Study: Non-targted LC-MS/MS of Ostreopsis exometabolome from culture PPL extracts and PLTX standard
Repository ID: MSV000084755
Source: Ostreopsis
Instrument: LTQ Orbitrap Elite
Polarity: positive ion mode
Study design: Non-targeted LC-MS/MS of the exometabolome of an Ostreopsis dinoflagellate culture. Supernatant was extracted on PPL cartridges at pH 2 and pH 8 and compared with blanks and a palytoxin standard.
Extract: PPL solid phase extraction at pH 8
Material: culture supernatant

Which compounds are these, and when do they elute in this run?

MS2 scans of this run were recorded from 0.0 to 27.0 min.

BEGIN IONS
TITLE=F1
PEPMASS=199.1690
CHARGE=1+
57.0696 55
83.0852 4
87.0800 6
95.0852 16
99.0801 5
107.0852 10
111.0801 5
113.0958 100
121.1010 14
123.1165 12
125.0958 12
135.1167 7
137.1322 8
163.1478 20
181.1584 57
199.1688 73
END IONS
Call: The ion is C12H23O2+. Estimated probability 1.00. It comes off at 15.86 min.

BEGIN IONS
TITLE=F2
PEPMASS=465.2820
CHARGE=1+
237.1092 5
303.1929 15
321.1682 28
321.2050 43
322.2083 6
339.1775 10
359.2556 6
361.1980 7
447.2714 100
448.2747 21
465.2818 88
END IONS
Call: C24H42NaO7+; most likely C24H42O7 as [M+Na]+. No structure assigned. Estimated probability 0.97. It comes off at 16.19 min.

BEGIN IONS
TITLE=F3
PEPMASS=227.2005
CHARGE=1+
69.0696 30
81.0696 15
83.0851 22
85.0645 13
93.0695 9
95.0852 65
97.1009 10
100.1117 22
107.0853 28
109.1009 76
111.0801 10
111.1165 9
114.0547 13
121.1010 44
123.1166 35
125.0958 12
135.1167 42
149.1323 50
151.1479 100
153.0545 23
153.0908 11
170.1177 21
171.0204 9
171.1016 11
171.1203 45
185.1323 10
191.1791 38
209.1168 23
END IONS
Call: C14H27O2+; most likely C14H26O2 as [M+H]+. No structure assigned. Estimated probability 0.94. It comes off at 16.21 min.

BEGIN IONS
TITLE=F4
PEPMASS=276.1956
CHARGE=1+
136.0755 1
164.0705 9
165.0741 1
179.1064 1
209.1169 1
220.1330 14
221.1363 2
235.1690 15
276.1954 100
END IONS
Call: The ion is C17H26NO2+. Estimated probability 1.00. It comes off at 15.83 min.

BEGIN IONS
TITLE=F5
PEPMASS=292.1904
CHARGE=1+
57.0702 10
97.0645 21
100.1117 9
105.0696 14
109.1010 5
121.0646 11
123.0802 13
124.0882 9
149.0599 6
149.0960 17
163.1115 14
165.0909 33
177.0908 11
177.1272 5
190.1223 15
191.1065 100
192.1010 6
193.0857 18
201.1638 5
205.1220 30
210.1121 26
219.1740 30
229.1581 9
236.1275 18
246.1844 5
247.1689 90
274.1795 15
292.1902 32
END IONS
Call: The ion is C17H26NO3+. Estimated probability 1.00. It comes off at 16.54 min.

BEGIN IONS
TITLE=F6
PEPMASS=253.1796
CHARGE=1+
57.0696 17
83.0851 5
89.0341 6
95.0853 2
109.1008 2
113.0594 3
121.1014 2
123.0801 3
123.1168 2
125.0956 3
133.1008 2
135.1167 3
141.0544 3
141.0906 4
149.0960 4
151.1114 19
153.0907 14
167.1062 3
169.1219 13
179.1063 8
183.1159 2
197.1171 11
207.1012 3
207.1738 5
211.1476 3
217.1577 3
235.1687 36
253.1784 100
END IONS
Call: C15H25O3+; most likely C15H24O3 as [M+H]+. No structure assigned. Estimated probability 0.95. It comes off at 15.94 min.

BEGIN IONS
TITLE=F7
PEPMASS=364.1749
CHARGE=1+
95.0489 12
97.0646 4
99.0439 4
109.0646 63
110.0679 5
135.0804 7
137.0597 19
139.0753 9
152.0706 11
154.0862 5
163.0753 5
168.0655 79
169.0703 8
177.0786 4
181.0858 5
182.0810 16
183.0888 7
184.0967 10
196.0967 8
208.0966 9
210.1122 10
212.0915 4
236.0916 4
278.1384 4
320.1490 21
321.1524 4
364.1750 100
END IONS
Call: The ion is C19H26NO6+. Estimated probability 0.94. It comes off at 16.08 min.

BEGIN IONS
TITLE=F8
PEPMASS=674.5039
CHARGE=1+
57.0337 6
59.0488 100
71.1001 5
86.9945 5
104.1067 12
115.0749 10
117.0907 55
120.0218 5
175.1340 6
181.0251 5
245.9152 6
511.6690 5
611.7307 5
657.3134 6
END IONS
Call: C33H68O12, seen as [M+NH4]+; assigned to PPG (11), CC(O)COC(C)COC(C)COC(C)COC(C)COC(C)COC(C)COC(C)COC(C)COC(C)COC(C)CO. Likely class: Organooxygen compounds. Estimated probability 0.91. It comes off at 16.52 min.
Ranked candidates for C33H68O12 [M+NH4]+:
  PPG (11), CC(O)COC(C)COC(C)COC(C)COC(C)COC(C)COC(C)COC(C)COC(C)COC(C)COC(C)CO (91%)
  not listed (9%)

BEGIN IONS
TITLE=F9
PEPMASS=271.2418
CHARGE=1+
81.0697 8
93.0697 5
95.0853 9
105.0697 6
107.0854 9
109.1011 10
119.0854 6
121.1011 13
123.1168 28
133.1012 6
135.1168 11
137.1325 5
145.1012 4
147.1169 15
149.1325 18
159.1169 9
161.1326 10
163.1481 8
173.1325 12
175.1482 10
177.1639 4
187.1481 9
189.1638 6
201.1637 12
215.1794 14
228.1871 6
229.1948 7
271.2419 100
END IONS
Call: The ion is C20H31+. Estimated probability 1.00. It comes off at 16.49 min.

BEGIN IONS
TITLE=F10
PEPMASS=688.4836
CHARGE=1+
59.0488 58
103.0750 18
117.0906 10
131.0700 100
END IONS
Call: C33H70NO13+; most likely C33H66O13 as [M+NH4]+. No structure assigned. Likely class: Organooxygen compounds. Estimated probability 0.95. It comes off at 16.60 min.
Ranked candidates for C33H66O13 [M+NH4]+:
  CC(O)COC(C)COC(C)COC(C)COC(C)COC(C)COC(C)COC(C)COC(C)COC(C)COC(C)C(=O)O (in silico) (10%)
  CC(O)COC(C)COC(C)COC(C)COC(C)COC(C)COC(C)COC(C)COC(C)COC(C)COCCC(=O)O (8%)
  not listed (82%)

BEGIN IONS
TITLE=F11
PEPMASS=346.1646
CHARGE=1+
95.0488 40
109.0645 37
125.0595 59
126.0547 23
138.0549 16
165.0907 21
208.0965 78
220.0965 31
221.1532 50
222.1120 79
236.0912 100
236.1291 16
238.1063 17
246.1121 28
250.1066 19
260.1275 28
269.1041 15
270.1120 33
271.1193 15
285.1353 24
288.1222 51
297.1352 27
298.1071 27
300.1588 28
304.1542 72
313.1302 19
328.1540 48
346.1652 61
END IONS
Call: C19H24NO5+; most likely C19H23NO5 as [M+H]+. No structure assigned. Estimated probability 0.72. It comes off at 16.13 min.

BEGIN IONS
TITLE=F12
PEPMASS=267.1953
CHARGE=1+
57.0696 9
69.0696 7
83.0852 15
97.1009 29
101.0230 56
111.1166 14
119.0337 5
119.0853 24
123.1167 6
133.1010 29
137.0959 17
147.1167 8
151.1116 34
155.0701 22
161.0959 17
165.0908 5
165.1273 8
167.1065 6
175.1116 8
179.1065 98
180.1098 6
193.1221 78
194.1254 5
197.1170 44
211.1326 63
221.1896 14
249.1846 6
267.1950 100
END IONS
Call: The ion is C16H27O3+. Estimated probability 1.00. It comes off at 16.43 min.

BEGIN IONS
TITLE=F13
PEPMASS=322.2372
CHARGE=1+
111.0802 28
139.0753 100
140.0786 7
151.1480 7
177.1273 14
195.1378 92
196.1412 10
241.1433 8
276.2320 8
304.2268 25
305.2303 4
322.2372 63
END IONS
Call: C19H32NO3+; most likely C19H31NO3 as [M+H]+. No structure assigned. Estimated probability 0.99. It comes off at 15.88 min.

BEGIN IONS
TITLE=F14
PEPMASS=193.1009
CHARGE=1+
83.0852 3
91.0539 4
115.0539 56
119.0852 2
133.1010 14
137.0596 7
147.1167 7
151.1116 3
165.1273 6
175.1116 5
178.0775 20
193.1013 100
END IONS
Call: The ion is C15H13+. Estimated probability 1.00. It comes off at 15.99 min.
Ranked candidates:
  5H-Dibenzo[a,d]cycloheptene, C1=Cc2ccccc2Cc2ccccc21 as [M+H]+ (24%)
  tricyclo[9.4.0.03,8]pentadeca-1(15),3,5,7,11,13-hexaen-2-ol, OC1c2ccccc2CCc2ccccc21 as [M+H-H2O]+ (4%)
  1,2-diphenylcyclopropan-1-ol, OC1(c2ccccc2)CC1c1ccccc1 as [M+H-H2O]+ (3%)
  not listed (69%)

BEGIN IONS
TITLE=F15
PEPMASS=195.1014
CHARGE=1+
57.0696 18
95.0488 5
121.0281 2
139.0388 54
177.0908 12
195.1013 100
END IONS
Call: The ion is C11H15O3+. Likely class: Benzene and substituted derivatives. Estimated probability 1.00. It comes off at 16.69 min.

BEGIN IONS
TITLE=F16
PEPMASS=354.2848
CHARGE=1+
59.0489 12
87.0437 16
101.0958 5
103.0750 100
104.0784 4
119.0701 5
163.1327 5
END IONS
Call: C17H40NO6+; most likely C17H36O6 as [M+NH4]+. No structure assigned. Likely class: Organooxygen compounds. Estimated probability 0.94. It comes off at 16.80 min.
Ranked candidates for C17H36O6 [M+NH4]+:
  CCCCOCCOCCOCOCCOCCOCCCC (42%)
  not listed (58%)
